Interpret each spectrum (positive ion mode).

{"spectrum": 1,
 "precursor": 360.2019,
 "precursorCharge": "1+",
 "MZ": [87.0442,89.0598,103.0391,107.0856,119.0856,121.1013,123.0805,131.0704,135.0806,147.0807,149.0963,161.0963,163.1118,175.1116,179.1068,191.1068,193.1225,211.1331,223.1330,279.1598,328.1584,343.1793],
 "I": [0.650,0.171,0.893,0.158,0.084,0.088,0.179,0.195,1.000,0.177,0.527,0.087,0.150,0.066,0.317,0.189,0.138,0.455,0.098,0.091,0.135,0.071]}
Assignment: Ion C17H30NO7+, likely [M+NH4]+ of C17H26O7; structure open. (p = 0.96). RT = 7.5 min.
Peaks:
279.1598 C16H23O4+ (CH7NO3 lost)
223.1330 C13H19O3+
211.1331 C12H19O3+
193.1225 C12H17O2+
191.1068 C12H15O2+
179.1068 C11H15O2+
175.1116 C12H15O+
163.1118 C11H15O+
161.0963 C11H13O+
149.0963 C10H13O+
147.0807 C10H11O+
135.0806 C9H11O+
131.0704 C6H11O3+
123.0805 C8H11O+
121.1013 C9H13+
119.0856 C9H11+
107.0856 C8H11+
103.0391 C4H7O3+
89.0598 C4H9O2+
87.0442 C4H7O2+

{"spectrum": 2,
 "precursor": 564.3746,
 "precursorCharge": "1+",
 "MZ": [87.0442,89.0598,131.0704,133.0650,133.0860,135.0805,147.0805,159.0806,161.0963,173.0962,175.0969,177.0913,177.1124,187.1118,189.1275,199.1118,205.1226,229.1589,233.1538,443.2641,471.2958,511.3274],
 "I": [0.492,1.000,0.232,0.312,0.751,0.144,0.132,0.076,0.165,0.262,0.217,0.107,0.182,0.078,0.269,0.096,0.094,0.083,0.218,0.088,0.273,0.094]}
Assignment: Ion C28H54NO10+, likely [M+NH4]+ of C28H50O10; structure open. (p = 0.99). RT = 7.4 min.
Peaks:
511.3274 C28H47O8+ (2 H2O + NH3 lost)
471.2958 C25H43O8+ (C3H11NO2 lost)
233.1538 C15H21O2+
229.1589 C16H21O+
205.1226 C13H17O2+
199.1118 C14H15O+
189.1275 C13H17O+
187.1118 C13H15O+
177.1124 C8H17O4+
177.0913 C11H13O2+
175.0969 C8H15O4+
173.0962 C12H13O+
161.0963 C11H13O+
159.0806 C11H11O+
147.0805 C10H11O+
135.0805 C9H11O+
133.0860 C6H13O3+
133.0650 C9H9O+
131.0704 C6H11O3+
89.0598 C4H9O2+
87.0442 C4H7O2+

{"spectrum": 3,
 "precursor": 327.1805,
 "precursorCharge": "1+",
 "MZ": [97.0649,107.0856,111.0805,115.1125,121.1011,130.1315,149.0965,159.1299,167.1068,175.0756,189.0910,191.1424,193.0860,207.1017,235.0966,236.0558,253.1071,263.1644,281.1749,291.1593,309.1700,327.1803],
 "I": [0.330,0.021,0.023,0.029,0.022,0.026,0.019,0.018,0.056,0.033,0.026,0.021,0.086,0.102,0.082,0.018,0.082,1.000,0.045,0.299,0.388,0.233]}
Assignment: The ion is C17H27O6+. (p = 0.99). RT = 7.6 min.
Peaks:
327.1803 C17H27O6+ (precursor)
309.1700 C17H25O5+ (H2O lost)
291.1593 C17H23O4+ (2 H2O lost)
281.1749 C16H25O4+ (CH2O2 lost)
263.1644 C16H23O3+ (CH2O2 + H2O lost)
253.1071 C13H17O5+ (C4H10O lost)
207.1017 C12H15O3+
193.0860 C11H13O3+
167.1068 C10H15O2+
97.0649 C6H9O+

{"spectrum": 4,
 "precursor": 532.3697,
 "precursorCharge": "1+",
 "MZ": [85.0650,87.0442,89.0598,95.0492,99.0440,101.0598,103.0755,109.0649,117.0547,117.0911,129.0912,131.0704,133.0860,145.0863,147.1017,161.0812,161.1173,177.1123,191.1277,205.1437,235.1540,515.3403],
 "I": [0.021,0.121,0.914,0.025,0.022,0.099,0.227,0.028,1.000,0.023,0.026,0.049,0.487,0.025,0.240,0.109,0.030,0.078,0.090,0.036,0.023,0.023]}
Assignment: Ion C24H54NO11+, likely [M+NH4]+ of C24H50O11; structure open. (p = 0.94). RT = 5.7 min.
Peaks:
191.1277 C9H19O4+
177.1123 C8H17O4+
161.0812 C7H13O4+
147.1017 C7H15O3+
133.0860 C6H13O3+
131.0704 C6H11O3+
117.0547 C5H9O3+
103.0755 C5H11O2+
101.0598 C5H9O2+
89.0598 C4H9O2+
87.0442 C4H7O2+
Chance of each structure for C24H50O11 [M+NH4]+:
COCCOCCOCCOCCOCCOCCOCCOCCOCCOCCOC(C)C, p=11%
none of these, p=89%

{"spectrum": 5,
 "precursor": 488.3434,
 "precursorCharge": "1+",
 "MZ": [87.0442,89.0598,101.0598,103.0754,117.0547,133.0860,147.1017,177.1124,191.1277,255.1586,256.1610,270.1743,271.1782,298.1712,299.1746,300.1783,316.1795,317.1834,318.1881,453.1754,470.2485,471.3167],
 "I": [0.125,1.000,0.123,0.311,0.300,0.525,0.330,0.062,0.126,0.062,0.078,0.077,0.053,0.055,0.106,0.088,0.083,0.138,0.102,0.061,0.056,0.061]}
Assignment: Ion C22H50NO10+, likely [M+NH4]+ of C22H46O10; structure open. Likely class: Organooxygen compounds. (p = 0.96). RT = 5.6 min.
Peaks:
471.3167 C22H47O10+ (NH3 lost)
255.1586 C14H23O4+
191.1277 C9H19O4+
177.1124 C8H17O4+
147.1017 C7H15O3+
133.0860 C6H13O3+
117.0547 C5H9O3+
103.0754 C5H11O2+
101.0598 C5H9O2+
89.0598 C4H9O2+
87.0442 C4H7O2+

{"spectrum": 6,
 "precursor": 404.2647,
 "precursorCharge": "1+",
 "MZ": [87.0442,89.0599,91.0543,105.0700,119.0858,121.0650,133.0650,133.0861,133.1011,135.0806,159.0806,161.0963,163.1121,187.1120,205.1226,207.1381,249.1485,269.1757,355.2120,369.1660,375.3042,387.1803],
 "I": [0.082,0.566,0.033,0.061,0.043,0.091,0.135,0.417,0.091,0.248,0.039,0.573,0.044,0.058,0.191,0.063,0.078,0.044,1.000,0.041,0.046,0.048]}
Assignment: Ion C20H38NO7+, likely [M+NH4]+ of C20H34O7; structure open. (p = 0.95). RT = 7.3 min.
Peaks:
355.2120 C19H31O6+ (CH7NO lost)
269.1757 C15H25O4+
207.1381 C13H19O2+
205.1226 C13H17O2+
187.1120 C13H15O+
163.1121 C11H15O+
161.0963 C11H13O+
135.0806 C9H11O+
133.1011 C10H13+
133.0861 C6H13O3+
133.0650 C9H9O+
121.0650 C8H9O+
119.0858 C9H11+
105.0700 C8H9+
89.0599 C4H9O2+
87.0442 C4H7O2+

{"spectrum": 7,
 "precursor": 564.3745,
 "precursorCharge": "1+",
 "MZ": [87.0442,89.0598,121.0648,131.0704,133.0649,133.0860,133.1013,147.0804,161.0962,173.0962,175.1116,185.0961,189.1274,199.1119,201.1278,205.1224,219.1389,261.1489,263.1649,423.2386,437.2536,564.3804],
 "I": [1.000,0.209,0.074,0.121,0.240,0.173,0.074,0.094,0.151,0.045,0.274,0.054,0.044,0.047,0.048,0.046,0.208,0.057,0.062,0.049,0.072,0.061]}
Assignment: Ion C28H54NO10+, likely [M+NH4]+ of C28H50O10; structure open. (p = 0.82). RT = 8.6 min.
Peaks:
564.3804 C28H54NO10+ (precursor)
263.1649 C16H23O3+
261.1489 C16H21O3+
219.1389 C14H19O2+
205.1224 C13H17O2+
201.1278 C14H17O+
199.1119 C14H15O+
189.1274 C13H17O+
185.0961 C13H13O+
175.1116 C12H15O+
173.0962 C12H13O+
161.0962 C11H13O+
147.0804 C10H11O+
133.1013 C10H13+
133.0860 C6H13O3+
133.0649 C9H9O+
131.0704 C6H11O3+
121.0648 C8H9O+
89.0598 C4H9O2+
87.0442 C4H7O2+

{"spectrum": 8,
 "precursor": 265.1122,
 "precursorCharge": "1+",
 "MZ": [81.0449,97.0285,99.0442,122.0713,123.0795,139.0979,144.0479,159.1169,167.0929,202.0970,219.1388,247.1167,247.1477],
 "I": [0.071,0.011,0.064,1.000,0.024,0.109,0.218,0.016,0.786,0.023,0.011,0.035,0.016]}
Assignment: The ion is C12H17N4OS+. Likely class: Diazines. (p = 0.96). RT = 0.9 min.
Peaks:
167.0929 C7H11N4O+ (C5H6S lost)
144.0479 C6H10NOS+
139.0979 C6H11N4+
122.0713 C6H8N3+
81.0449 C4H5N2+

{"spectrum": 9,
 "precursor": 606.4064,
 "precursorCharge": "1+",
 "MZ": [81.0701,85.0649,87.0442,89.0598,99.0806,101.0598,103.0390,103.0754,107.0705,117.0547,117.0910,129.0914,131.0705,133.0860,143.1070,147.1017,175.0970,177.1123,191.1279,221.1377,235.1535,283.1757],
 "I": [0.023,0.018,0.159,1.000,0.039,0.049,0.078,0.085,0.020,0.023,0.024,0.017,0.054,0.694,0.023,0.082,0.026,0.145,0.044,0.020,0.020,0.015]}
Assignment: Ion C27H60NO13+, likely [M+NH4]+ of C27H56O13; structure open. (p = 0.98). RT = 5.6 min.
Peaks:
191.1279 C9H19O4+
177.1123 C8H17O4+
147.1017 C7H15O3+
133.0860 C6H13O3+
131.0705 C6H11O3+
103.0754 C5H11O2+
103.0390 C4H7O3+
101.0598 C5H9O2+
89.0598 C4H9O2+
87.0442 C4H7O2+

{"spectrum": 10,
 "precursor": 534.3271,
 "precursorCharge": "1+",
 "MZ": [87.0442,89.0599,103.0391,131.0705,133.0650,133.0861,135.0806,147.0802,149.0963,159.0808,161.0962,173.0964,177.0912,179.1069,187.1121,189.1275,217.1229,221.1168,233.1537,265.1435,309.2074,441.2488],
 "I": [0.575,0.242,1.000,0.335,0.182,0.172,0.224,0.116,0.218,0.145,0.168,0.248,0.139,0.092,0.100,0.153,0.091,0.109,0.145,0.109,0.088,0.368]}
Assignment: Ion C26H48NO10+, likely [M+NH4]+ of C26H44O10; structure open. (p = 0.94). RT = 7.5 min.
Peaks:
441.2488 C23H37O8+ (C3H11NO2 lost)
309.2074 C18H29O4+
265.1435 C15H21O4+
233.1537 C15H21O2+
221.1168 C13H17O3+
217.1229 C14H17O2+
189.1275 C13H17O+
187.1121 C13H15O+
179.1069 C11H15O2+
177.0912 C11H13O2+
173.0964 C12H13O+
161.0962 C11H13O+
159.0808 C11H11O+
149.0963 C10H13O+
147.0802 C10H11O+
135.0806 C9H11O+
133.0861 C6H13O3+
133.0650 C9H9O+
131.0705 C6H11O3+
103.0391 C4H7O3+
89.0599 C4H9O2+
87.0442 C4H7O2+

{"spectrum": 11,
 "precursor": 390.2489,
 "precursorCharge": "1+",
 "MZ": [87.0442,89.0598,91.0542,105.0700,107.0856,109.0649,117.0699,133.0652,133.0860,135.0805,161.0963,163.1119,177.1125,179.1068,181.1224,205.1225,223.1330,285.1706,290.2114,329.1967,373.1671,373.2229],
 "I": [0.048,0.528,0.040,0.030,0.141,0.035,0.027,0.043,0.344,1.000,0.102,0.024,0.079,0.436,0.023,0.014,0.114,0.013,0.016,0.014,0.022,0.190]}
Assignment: Ion C19H36NO7+, likely [M+NH4]+ of C19H32O7; structure open. (p = 0.93). RT = 7.5 min.
Peaks:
373.2229 C19H33O7+ (NH3 lost)
179.1068 C11H15O2+
177.1125 C8H17O4+
161.0963 C11H13O+
135.0805 C9H11O+
133.0860 C6H13O3+
133.0652 C9H9O+
107.0856 C8H11+
89.0598 C4H9O2+
87.0442 C4H7O2+
Chance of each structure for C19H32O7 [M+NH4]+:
Cc1ccc(OCCOCCOCCOCCOCCOCCO)cc1 (in silico), p=10%
Cc1cccc(OCCOCCOCCOCCOCCOCCO)c1 (in silico), p=3%
none of these, p=87%

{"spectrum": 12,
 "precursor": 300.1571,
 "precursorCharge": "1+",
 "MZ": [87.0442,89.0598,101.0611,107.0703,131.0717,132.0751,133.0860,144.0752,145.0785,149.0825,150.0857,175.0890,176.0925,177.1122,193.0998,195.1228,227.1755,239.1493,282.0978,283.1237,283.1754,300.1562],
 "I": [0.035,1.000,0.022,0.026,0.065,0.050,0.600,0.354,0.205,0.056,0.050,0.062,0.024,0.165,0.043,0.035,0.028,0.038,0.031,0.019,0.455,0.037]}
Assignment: The ion is C16H23NNaO3+. This ion alone may not settle the call. (p = 0.96). RT = 2.5 min

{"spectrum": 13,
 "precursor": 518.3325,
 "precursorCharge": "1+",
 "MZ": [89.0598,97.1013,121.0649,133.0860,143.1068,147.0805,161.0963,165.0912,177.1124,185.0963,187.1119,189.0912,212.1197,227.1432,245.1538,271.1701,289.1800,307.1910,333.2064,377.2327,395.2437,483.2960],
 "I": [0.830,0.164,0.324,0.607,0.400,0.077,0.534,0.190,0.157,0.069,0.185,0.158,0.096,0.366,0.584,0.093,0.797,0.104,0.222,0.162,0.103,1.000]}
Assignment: Ion C26H48NO9+, likely [M+NH4]+ of C26H44O9; structure open. Likely class: Benzene and substituted derivatives. (p = 0.91). RT = 8.3 min.
Peaks:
483.2960 C26H43O8+ (H2O + NH3 lost)
271.1701 C18H23O2+
245.1538 C16H21O2+
227.1432 C16H19O+
189.0912 C12H13O2+
187.1119 C13H15O+
185.0963 C13H13O+
177.1124 C8H17O4+
165.0912 C10H13O2+
161.0963 C11H13O+
147.0805 C10H11O+
143.1068 C8H15O2+
133.0860 C6H13O3+
121.0649 C8H9O+
97.1013 C7H13+
89.0598 C4H9O2+

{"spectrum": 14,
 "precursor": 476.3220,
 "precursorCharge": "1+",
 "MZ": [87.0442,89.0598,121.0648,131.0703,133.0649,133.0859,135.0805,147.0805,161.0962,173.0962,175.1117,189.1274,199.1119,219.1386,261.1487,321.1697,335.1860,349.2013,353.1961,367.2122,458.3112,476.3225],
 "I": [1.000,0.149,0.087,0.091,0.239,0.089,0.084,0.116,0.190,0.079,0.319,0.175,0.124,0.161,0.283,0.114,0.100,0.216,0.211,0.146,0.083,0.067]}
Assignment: Ion C24H46NO8+, likely [M+NH4]+ of C24H42O8; structure open. (p = 0.91). RT = 8.8 min.
Peaks:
476.3225 C24H46NO8+ (precursor)
458.3112 C24H44NO7+ (H2O lost)
261.1487 C16H21O3+
219.1386 C14H19O2+
199.1119 C14H15O+
189.1274 C13H17O+
175.1117 C12H15O+
173.0962 C12H13O+
161.0962 C11H13O+
147.0805 C10H11O+
135.0805 C9H11O+
133.0859 C6H13O3+
133.0649 C9H9O+
131.0703 C6H11O3+
121.0648 C8H9O+
89.0598 C4H9O2+
87.0442 C4H7O2+

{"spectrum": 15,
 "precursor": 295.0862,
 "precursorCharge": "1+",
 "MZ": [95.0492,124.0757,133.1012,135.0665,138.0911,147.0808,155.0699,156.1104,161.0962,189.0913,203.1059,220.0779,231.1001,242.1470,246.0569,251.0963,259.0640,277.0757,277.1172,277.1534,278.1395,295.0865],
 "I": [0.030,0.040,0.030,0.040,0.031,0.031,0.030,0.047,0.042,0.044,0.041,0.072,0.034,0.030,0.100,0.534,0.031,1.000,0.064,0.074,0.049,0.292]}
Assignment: Ion C12H15N4O3S+, likely [M+H]+ of C12H14N4O3S; structure open. (p = 0.90). RT = 3.7 min.
Peaks:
295.0865 C12H15N4O3S+ (precursor)
277.0757 C12H13N4O2S+ (H2O lost)
251.0963 C11H15N4OS+ (CO2 lost)

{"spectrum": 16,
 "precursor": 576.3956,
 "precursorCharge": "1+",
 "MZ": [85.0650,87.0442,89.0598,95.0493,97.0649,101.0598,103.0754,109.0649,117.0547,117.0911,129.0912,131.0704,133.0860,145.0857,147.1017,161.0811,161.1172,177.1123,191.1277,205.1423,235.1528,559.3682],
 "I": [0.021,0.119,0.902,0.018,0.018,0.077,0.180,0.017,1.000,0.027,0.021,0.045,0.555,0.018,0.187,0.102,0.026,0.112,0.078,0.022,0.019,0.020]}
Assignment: Ion C26H58NO12+, likely [M+NH4]+ of C26H54O12; structure open. (p = 0.97). RT = 5.9 min.
Peaks:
191.1277 C9H19O4+
177.1123 C8H17O4+
161.0811 C7H13O4+
147.1017 C7H15O3+
133.0860 C6H13O3+
131.0704 C6H11O3+
117.0547 C5H9O3+
103.0754 C5H11O2+
101.0598 C5H9O2+
89.0598 C4H9O2+
87.0442 C4H7O2+
Chance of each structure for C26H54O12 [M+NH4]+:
COCCOCCOCCOCCOCCOCCOCCOCCOCCOCCOCCOC(C)C, p=16%
CCCCOCCOCCOCCOCCOCCOCCOCCOCCOCCOCCOCCO, p=8%
none of these, p=76%

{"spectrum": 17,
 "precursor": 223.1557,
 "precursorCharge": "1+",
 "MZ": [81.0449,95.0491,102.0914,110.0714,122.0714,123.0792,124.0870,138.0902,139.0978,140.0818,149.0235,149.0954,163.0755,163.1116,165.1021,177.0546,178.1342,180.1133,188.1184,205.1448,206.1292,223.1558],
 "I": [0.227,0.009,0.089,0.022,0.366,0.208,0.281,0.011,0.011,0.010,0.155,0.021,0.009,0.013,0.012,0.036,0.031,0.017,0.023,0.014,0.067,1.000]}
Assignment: Tentative composition C11H19N4O+. (p = 0.71). RT = 0.9 min.
Peaks:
223.1558 C11H19N4O+ (precursor)
206.1292 C11H16N3O+ (NH3 lost)
188.1184 C11H14N3+ (H2O + NH3 lost)
180.1133 C9H14N3O+ (C2H5N lost)
178.1342 C10H16N3+ (CH3NO lost)
124.0870 C6H10N3+ (C5H9NO lost)
123.0792 C6H9N3+•
122.0714 C6H8N3+
110.0714 C5H8N3+
102.0914 C5H12NO+
81.0449 C4H5N2+

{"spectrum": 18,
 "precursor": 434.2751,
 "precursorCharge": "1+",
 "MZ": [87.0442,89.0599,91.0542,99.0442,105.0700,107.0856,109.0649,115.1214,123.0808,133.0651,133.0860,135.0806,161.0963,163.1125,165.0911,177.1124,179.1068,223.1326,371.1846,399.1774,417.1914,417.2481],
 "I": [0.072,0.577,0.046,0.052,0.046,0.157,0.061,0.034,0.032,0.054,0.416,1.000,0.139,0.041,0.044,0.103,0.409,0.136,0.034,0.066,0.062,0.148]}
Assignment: Ion C21H40NO8+, likely [M+NH4]+ of C21H36O8; structure open. (p = 0.90). RT = 7.6 min.
Peaks:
417.2481 C21H37O8+ (NH3 lost)
223.1326 C13H19O3+
179.1068 C11H15O2+
177.1124 C8H17O4+
165.0911 C10H13O2+
163.1125 C11H15O+
161.0963 C11H13O+
135.0806 C9H11O+
133.0860 C6H13O3+
133.0651 C9H9O+
109.0649 C7H9O+
107.0856 C8H11+
105.0700 C8H9+
99.0442 C5H7O2+
91.0542 C7H7+
89.0599 C4H9O2+
87.0442 C4H7O2+

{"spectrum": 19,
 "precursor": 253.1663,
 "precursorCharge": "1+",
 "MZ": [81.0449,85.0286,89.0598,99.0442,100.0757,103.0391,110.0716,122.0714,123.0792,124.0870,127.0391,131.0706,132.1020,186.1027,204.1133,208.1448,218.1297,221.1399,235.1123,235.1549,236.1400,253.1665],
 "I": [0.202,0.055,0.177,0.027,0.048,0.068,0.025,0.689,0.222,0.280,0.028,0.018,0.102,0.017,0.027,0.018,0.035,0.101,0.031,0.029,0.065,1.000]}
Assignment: The ion is C12H21N4O2+. (p = 0.99). RT = 0.9 min.
Peaks:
253.1665 C12H21N4O2+ (precursor)
236.1400 C12H18N3O2+ (NH3 lost)
235.1549 C12H19N4O+ (H2O lost)
218.1297 C12H16N3O+ (H2O + NH3 lost)
132.1020 C6H14NO2+
124.0870 C6H10N3+
123.0792 C6H9N3+•
122.0714 C6H8N3+
100.0757 C5H10NO+
85.0286 C4H5O2+
81.0449 C4H5N2+

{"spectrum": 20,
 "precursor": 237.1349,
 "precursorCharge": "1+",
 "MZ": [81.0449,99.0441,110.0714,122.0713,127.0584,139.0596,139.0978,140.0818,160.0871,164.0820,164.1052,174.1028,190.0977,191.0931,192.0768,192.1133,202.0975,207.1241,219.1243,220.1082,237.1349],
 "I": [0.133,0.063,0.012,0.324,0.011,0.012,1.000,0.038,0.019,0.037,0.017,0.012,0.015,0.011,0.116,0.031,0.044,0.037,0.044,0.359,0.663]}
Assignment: Tentative composition C11H17N4O2+. This ion alone may not settle the call. (p = 0.70). RT = 0.9 min.
Peaks:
237.1349 C11H17N4O2+ (precursor)
220.1082 C11H14N3O2+ (NH3 lost)
219.1243 C11H15N4O+ (H2O lost)
202.0975 C11H12N3O+ (H2O + NH3 lost)
192.0768 C9H10N3O2+ (C2H7N lost)
139.0978 C6H11N4+ (C5H6O2 lost)
122.0713 C6H8N3+
99.0441 C5H7O2+
81.0449 C4H5N2+

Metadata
Source given for the study: environmental samples
Instrument: Q Exactive
Study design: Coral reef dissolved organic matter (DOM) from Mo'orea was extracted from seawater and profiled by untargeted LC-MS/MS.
Material: seawater DOM (PPL extract)
Setting: coral reef, Mo'orea
Method: Q Exactive LC-MS/MS, PPL extract
Study: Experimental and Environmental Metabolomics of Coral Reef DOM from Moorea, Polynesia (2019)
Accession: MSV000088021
